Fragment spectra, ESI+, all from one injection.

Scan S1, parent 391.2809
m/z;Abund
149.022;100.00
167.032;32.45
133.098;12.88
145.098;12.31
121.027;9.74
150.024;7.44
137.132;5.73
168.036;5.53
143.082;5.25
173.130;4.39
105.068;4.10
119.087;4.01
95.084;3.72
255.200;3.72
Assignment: Likely formula C24H38O4 ([M+H]+, ion C24H39O4+). Class: Benzene and substituted derivatives. RT 508 s.
Fragment ions: 173.130: C13H17+; 167.032: C8H7O4+; 149.022: C8H5O3+; 137.132: C10H17+; 121.027: C7H5O2+; 105.068: C8H9+

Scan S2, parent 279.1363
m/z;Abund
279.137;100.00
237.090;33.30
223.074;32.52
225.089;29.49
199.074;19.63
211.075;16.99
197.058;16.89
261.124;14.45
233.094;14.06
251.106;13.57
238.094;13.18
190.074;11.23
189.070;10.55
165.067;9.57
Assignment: Ion formula C19H19O2+; adduct and structure open. RT 226 s.
Fragment ions: 279.137: C19H19O2+ precursor; 261.124: C19H17O+; 251.106: C17H15O2+; 237.090: C16H13O2+; 233.094: C17H13O+; 225.089: C15H13O2+; 223.074: C15H11O2+; 211.075: C14H11O2+; 199.074: C13H11O2+; 197.058: C13H9O2+; 189.070: C15H9+; 165.067: C13H9+

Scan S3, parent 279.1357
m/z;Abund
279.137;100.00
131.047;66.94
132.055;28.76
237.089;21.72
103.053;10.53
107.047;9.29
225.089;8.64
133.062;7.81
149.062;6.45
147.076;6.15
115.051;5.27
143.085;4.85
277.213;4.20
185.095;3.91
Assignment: Ion formula C19H19O2+; adduct and structure open. RT 273 s.
Fragment ions: 279.137: C19H19O2+ precursor; 237.089: C16H13O2+; 225.089: C15H13O2+; 185.095: C13H13O+; 143.085: C11H11+; 131.047: C9H7O+; 107.047: C7H7O+; 103.053: C8H7+
Possible structures (probability): Oc1ccc2cc1Oc1ccc(cc1)CCC=CC=CC2 as [M+H]+, p=21%; Oc1ccc2cc1Oc1ccc(cc1)CCC=CC(O)CC2 as [M+H-H2O]+, p=3%; something else, p=76%

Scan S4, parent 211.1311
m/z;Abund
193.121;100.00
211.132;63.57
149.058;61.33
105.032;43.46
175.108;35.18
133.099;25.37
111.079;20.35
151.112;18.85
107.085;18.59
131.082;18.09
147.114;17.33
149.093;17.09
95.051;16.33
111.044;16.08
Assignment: Ion formula C12H19O3+; adduct and structure open. RT 264 s.
Fragment ions: 211.132: C12H19O3+ precursor; 193.121: C12H17O2+; 151.112: C10H15O+; 149.093: C10H13O+; 149.058: C9H9O2+; 147.114: C11H15+; 133.099: C10H13+; 111.079: C7H11O+; 111.044: C6H7O2+; 107.085: C8H11+; 105.032: C7H5O+

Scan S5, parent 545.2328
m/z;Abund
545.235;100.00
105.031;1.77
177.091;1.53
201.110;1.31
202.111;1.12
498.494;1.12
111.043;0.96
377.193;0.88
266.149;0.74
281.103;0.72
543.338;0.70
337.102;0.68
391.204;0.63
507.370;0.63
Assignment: Likely formula C27H38O10 ([M+Na]+, ion C27H38NaO10+). This ion alone may not settle the call. RT 343 s.
Fragment ions: 545.235: C27H38NaO10+ precursor; 391.204: C20H32NaO6+; 337.102: C18H18NaO5+; 281.103: C14H17O6+; 177.091: C11H13O2+; 111.043: C6H7O2+

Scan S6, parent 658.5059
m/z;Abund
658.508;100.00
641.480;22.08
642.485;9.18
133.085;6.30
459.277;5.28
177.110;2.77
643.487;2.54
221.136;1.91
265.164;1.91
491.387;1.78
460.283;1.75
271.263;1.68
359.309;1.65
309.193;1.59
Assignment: Likely formula C33H68O11 ([M+NH4]+, ion C33H72NO11+). Class: Organooxygen compounds. RT 397 s.
Fragment ions: 641.480: C33H69O11+; 459.277: C20H43O11+; 271.263: C17H35O2+; 265.164: C12H25O6+; 221.136: C10H21O5+; 177.110: C8H17O4+; 133.085: C6H13O3+
Possible structures for C33H68O11 [M+NH4]+ (probability): C13-Alcohol-10-ethoxylate, CCCCCCCCCCCCCOCCOCCOCCOCCOCCOCCOCCOCCOCCOCCO, p=41%; CC(C)CCCCCCCCCCOCCOCCOCCOCCOCCOCCOCCOCCOCCOCCO, p=11%; something else, p=48%

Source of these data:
Organism or sample type: Homo sapiens
Acquired on: maXis
Preparation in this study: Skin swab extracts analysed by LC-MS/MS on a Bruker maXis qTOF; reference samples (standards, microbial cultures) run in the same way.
Sample metadata: material: skin swab
Dataset: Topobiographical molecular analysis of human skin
